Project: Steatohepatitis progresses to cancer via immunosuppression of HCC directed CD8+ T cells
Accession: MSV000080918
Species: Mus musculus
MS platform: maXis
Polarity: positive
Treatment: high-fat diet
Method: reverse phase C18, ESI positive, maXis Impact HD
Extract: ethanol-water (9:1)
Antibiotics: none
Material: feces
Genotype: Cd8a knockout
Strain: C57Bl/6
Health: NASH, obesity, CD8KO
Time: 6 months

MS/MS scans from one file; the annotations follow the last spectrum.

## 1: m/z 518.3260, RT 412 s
518.325 100 C26H49NO7P+ (precursor)
184.074 67 C5H15NO4P+
501.304 19
449.253 16
467.268 14
413.234 14
431.245 11
104.108 10 C5H14NO+
264.272 10
124.038 9 C6H6NO2+
516.301 8
500.311 8 C26H47NO6P+ (H2O lost)
495.265 7
450.264 7 C21H41NO7P+ (C5H8 lost)
86.094 7
123.055 7
515.337 6
125.001 6 C2H6O4P+
395.230 6
515.298 6
496.261 5
236.175 5
261.181 5
109.103 5
477.255 5
186.137 4
516.786 4
307.270 4
193.128 4
187.115 4
471.281 4
469.325 4
472.296 4
225.151 4
416.277 4 C18H43NO7P+ (C8H6 lost)
163.152 3
## 2: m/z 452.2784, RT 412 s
452.280 100 C21H43NO7P+ (precursor)
311.259 94 C19H35O3+ (C2H8NO4P lost)
104.107 32 C5H14NO+
434.269 26 C21H41NO6P+ (H2O lost)
357.278 15
184.076 13 C12H10NO+
312.267 12
125.000 11 C2H6O4P+
280.266 11 C18H34NO+ (C3H9O6P lost)
415.284 9
391.223 7 C19H36O6P+ (C2H7NO lost)
135.119 6
435.270 5
86.097 5 C5H12N+
216.067 4
155.015 4
449.292 3
201.126 3
358.283 3
311.208 3
142.031 3
281.220 3
433.297 3
151.114 2
313.262 2
95.087 2
198.052 2
174.140 2
434.799 2
105.108 2
227.164 2
417.325 2
175.151 2
392.232 2
415.330 2
401.231 2
## 3: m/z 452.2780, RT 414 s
452.278 100 C21H43NO7P+ (precursor)
311.259 93 C19H35O3+ (C2H8NO4P lost)
104.107 48 C5H14NO+
184.076 34 C12H10NO+
434.267 27 C21H41NO6P+ (H2O lost)
312.265 23
391.223 17 C19H36O6P+ (C2H7NO lost)
280.266 11 C18H34NO+ (C3H9O6P lost)
313.265 8
86.096 5 C5H12N+
125.002 5
216.070 4
337.252 4 C17H38O4P+ (C4H5NO3 lost)
435.278 4
147.120 4
237.221 4 C16H29O+
96.087 4
450.305 4
357.274 4
431.257 4
449.289 3
255.164 3
130.088 3
229.155 3
240.101 3
247.163 3
412.765 3
415.280 3
184.050 3
311.207 3
403.202 3
229.059 3
166.070 3
75.044 3
213.987 3
285.243 3
## 4: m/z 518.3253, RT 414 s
518.329 100 C26H49NO7P+ (precursor)
184.075 93
516.307 28
264.272 24
501.298 18 C26H46O7P+ (NH3 lost)
457.231 17
104.107 15 C5H14NO+
252.271 14 C17H34N+
449.257 12
515.287 11
515.375 10
515.341 9
275.205 9
307.267 9
282.285 9
502.304 9
341.256 8
508.062 8
263.164 8 C16H23O3+
227.176 8
499.311 7
335.235 7
431.230 7
467.270 7
311.267 7
337.170 7
371.377 7
221.095 6
480.334 6
501.228 6
464.141 6
277.226 6
499.269 6
126.070 6
427.319 6
135.097 6
## 5: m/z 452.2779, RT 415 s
311.260 100 C19H35O3+ (C2H8NO4P lost)
452.277 72 C21H43NO7P+ (precursor)
104.107 63 C5H14NO+
434.267 44 C21H41NO6P+ (H2O lost)
184.074 43 C5H15NO4P+
312.263 28
280.264 20 C18H34NO+ (C3H9O6P lost)
124.999 17 C2H6O4P+
86.092 9
449.290 8
121.101 8 C9H13+
357.284 7
155.006 7
450.280 7
221.157 7
181.020 5
401.300 5
227.144 5 C16H19O+
182.027 5
240.175 5 C17H22N+
311.185 5
93.069 5 C7H9+
230.144 5
419.312 5
79.055 5 C6H7+
161.133 5 C12H17+
313.259 5
401.200 5
173.023 4
154.089 4
417.220 4
159.117 4 C12H15+
191.103 4
211.965 4
396.141 4
408.253 4 C19H39NO6P+ (C2H4O lost)
## 6: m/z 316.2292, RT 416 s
299.201 100 C20H27O2+ (NH3 lost)
253.197 63 C19H25+ (CH5NO2 lost)
300.200 23
300.289 22
279.234 13
149.096 13 C10H13O+ (C10H17NO lost)
314.270 12
145.105 12
155.091 11
297.243 10
133.096 9
173.097 9 C12H13O+ (C8H17NO lost)
305.153 8
147.126 8
223.065 8
83.084 8
197.138 8
207.185 8
225.044 7
83.071 7
165.168 6
181.105 6
239.124 6
271.208 6 C19H27O+ (CH3NO lost)
296.153 6
95.087 6
173.129 6
159.121 6
165.117 6
227.180 6 C17H23+ (C3H7NO2 lost)
270.279 6
282.279 6
103.037 5
213.118 5
215.139 5
260.037 5
## 7: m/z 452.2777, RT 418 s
311.259 100 C19H35O3+ (C2H8NO4P lost)
104.108 42 C5H14NO+
434.269 28 C21H41NO6P+ (H2O lost)
184.072 26
86.096 16 C5H12N+
391.231 14
145.102 13 C11H13+
415.312 13
223.175 11
383.298 11
436.318 10
312.261 10
435.267 9
176.122 9
155.011 8 C3H8O5P+
117.072 8
195.969 8
449.282 8
313.265 8
221.153 7 C14H21O2+
401.311 7
410.271 7 C19H41NO6P+ (C2H2O lost)
241.977 7
441.232 7
243.084 7
93.067 6
212.152 6
216.069 6
243.063 6 C7H16O7P+
105.107 6
130.076 6
142.050 6 C6H8NO3+
304.174 6
309.193 6
312.297 6
183.038 6
## 8: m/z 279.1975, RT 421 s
99.081 100 C6H11O+ (C11H16O2 lost)
261.187 44 C17H25O2+ (H2O lost)
151.113 43 C10H15O+ (C7H12O2 lost)
163.114 37
279.199 33 C17H27O3+ (precursor)
177.127 31 C12H17O+ (C5H10O2 lost)
95.085 20 C7H11+ (C10H16O3 lost)
165.091 16 C10H13O2+ (C7H14O lost)
243.175 15 C17H23O+ (2 H2O lost)
244.183 15
135.118 12 C10H15+ (C7H12O3 lost)
252.275 12
79.050 12
259.145 12
119.084 12
262.191 11
147.080 10 C10H11O+ (C7H16O2 lost)
164.120 10
149.085 10
116.066 9
191.094 9
268.157 9
247.117 8
136.929 8
234.098 8
81.033 7 C5H5O+ (C12H22O2 lost)
126.073 7
261.221 7
127.078 7
187.025 7
130.078 7
169.115 7
202.131 6
256.148 6
188.070 6
256.014 6
## 9: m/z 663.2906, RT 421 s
337.274 100
338.277 20
645.279 16 C34H40F3N2O7+ (H2O lost)
155.009 15
663.289 14 C34H42F3N2O8+ (precursor)
339.290 7
247.055 7
309.013 7
234.977 7
361.270 6
188.092 6 C8H14NO4+
362.281 5
229.052 5
580.299 5
660.453 4
646.276 4
661.394 4
140.071 4
628.315 4
173.021 3
646.350 3
263.238 3
83.085 3
91.055 3
627.271 3
473.289 3
299.202 3
553.221 3
359.224 3
646.430 3
121.100 3
136.075 3
301.196 3
245.226 2
135.080 2
491.279 2
## 10: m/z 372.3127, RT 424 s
372.312 100 C21H42NO4+ (precursor)
85.027 21 C4H5O2+
313.236 8 C18H33O4+ (C3H9N lost)
86.030 4
355.266 4
144.101 3
370.247 3
357.278 2
263.238 2 C18H31O+ (C3H11NO3 lost)
217.163 2
314.246 2
211.191 1
175.121 1
294.200 1
316.181 1
245.225 1 C18H29+ (C3H13NO4 lost)
315.246 1
362.053 1
149.099 1
179.069 1
352.130 1
197.128 1
84.085 1
149.130 1
355.300 1
108.053 1
139.842 1
175.153 1
295.159 1
312.664 1
317.166 1
192.961 1
311.335 1
124.941 1
248.111 1
357.165 1
## 11: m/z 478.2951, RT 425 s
184.074 100 C5H15NO4P+
104.107 33 C5H14NO+
337.274 29 C21H37O3+ (C2H8NO4P lost)
125.001 13 C2H6O4P+
338.276 8
478.292 6 C23H45NO7P+ (precursor)
299.260 5 C18H35O3+ (C5H10NO4P lost)
464.313 5
86.095 5
185.083 5 C9H13O4+
95.086 5 C7H11+
443.312 4
166.061 3
99.080 3
123.116 3
476.338 2
119.085 2
261.100 2
## 12: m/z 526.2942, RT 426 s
385.274 100 C25H37O3+ (C2H8NO4P lost)
386.277 26
526.290 19 C27H45NO7P+ (precursor)
524.281 8
184.071 8
119.086 7 C9H11+
91.053 6 C7H7+
120.967 6 C2H2O4P+
523.351 6
133.098 5
354.282 5 C24H36NO+ (C3H9O6P lost)
524.323 4
143.085 4 C11H11+
523.305 4
95.084 4
186.075 3
473.282 3
145.103 3
147.118 3
221.155 3
523.265 3
79.052 3
387.285 3
481.244 3
482.225 3
93.069 3
81.069 3
171.115 3
201.157 3
507.380 3
385.209 3
98.983 2
146.108 2
175.152 2
375.290 2
487.343 2

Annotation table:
1 (518.3260): LPC 18:3, C26H48NO7P, [M+H]+; lysophosphatidylcholine by its class-specific fragments.
2 (452.2784): The ion is C21H43NO7P+. Likely class: Glycerophospholipids.
3 (452.2780): The ion is C21H43NO7P+. Likely class: Glycerophospholipids.
4 (518.3253): LPC 18:3, C26H48NO7P, [M+H]+; lysophosphatidylcholine by its class-specific fragments.
5 (452.2779): The ion is C21H43NO7P+. Likely class: Glycerophospholipids.
6 (316.2292): The ion is C20H30NO2+.
7 (452.2777): Precursor ion composition C21H43NO7P+; no structure assigned.
8 (279.1975): The ion is C17H27O3+.
9 (663.2906): Formula C34H41F3N2O8 ([M+H]+), rings plus double bonds: 14. No structure assigned.
10 (372.3127): The ion is C21H42NO4+. Likely class: Fatty Acyls.
11 (478.2951): The ion is C23H45NO7P+. Likely class: Glycerophospholipids.
12 (526.2942): The ion is C27H45NO7P+. Likely class: Glycerophospholipids.
